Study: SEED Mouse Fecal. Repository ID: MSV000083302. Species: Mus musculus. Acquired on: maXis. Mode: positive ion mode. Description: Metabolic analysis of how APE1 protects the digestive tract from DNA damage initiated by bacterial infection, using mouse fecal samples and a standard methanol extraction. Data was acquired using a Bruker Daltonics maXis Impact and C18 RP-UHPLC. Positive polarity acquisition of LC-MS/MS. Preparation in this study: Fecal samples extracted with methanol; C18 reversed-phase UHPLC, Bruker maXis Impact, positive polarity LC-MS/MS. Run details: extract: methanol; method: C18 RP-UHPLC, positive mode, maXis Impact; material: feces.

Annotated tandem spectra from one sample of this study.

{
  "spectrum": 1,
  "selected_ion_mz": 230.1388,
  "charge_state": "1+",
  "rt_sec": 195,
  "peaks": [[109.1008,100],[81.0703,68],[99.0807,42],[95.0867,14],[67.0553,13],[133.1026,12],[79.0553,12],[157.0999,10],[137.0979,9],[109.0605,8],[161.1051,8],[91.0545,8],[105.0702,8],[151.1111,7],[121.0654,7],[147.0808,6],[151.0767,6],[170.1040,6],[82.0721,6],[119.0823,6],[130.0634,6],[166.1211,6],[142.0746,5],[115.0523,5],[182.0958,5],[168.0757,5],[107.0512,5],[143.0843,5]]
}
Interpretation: The ion is C11H20NO4+.
Peaks:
151.1111 = C10H15O+ (CH5NO3 lost)
147.0808 = C10H11O+ (CH9NO3 lost)
121.0654 = C8H9O+
109.1008 = C8H13+
105.0702 = C8H9+
99.0807 = C6H11O+
91.0545 = C7H7+
81.0703 = C6H9+

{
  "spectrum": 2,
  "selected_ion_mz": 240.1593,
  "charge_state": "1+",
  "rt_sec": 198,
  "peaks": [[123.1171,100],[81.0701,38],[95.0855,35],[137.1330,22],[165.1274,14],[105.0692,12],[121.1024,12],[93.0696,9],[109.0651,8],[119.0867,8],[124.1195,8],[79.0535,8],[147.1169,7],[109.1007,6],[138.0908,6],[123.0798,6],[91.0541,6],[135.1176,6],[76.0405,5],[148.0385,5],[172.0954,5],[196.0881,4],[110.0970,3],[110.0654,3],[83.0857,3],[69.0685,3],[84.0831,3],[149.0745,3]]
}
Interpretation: The ion is C13H22NO3+.
Peaks:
172.0954 = C8H14NO3+ (C5H8 lost)
165.1274 = C11H17O+ (C2H5NO2 lost)
147.1169 = C11H15+ (C2H7NO3 lost)
138.0908 = C8H12NO+
137.1330 = C10H17+
135.1176 = C10H15+
123.1171 = C9H15+
123.0798 = C8H11O+
109.1007 = C8H13+
109.0651 = C7H9O+
105.0692 = C8H9+
95.0855 = C7H11+
93.0696 = C7H9+
91.0541 = C7H7+
81.0701 = C6H9+
79.0535 = C6H7+

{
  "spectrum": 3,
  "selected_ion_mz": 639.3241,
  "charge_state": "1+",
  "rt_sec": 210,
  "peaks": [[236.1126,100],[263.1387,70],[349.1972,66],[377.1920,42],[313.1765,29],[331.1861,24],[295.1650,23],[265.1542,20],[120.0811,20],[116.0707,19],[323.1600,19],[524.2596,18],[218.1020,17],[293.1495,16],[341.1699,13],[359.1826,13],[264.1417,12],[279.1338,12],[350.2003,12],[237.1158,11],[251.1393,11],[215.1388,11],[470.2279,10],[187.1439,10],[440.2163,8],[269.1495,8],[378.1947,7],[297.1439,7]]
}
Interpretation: Ion C30H47N4O11+, likely [M+H]+ of C30H46N4O11; structure open.
Peaks:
524.2596 = C25H38N3O9+
377.1920 = C16H29N2O8+
349.1972 = C15H29N2O7+
341.1699 = C16H25N2O6+
331.1861 = C15H27N2O6+
323.1600 = C16H23N2O5+
313.1765 = C15H25N2O5+
297.1439 = C14H21N2O5+
295.1650 = C15H23N2O4+
293.1495 = C15H21N2O4+
279.1338 = C14H19N2O4+
269.1495 = C13H21N2O4+
265.1542 = C14H21N2O3+
263.1387 = C14H19N2O3+
251.1393 = C13H19N2O3+
236.1126 = C9H18NO6+
218.1020 = C9H16NO5+
215.1388 = C10H19N2O3+
187.1439 = C9H19N2O2+
120.0811 = C8H10N+
116.0707 = C5H10NO2+
Candidates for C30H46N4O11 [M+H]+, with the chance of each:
CC(C)CC(NC(=O)C(NCC(=O)C(O)C(O)C(O)CO)C(C)O)C(=O)NC(Cc1ccccc1)C(=O)N1CCCC1C(=O)O (in silico) 9%
CCC(C)C(NC(=O)C(NCC(=O)C(O)C(O)C(O)CO)C(C)O)C(=O)NC(Cc1ccccc1)C(=O)N1CCCC1C(=O)O (in silico) 9%
none of these 82%
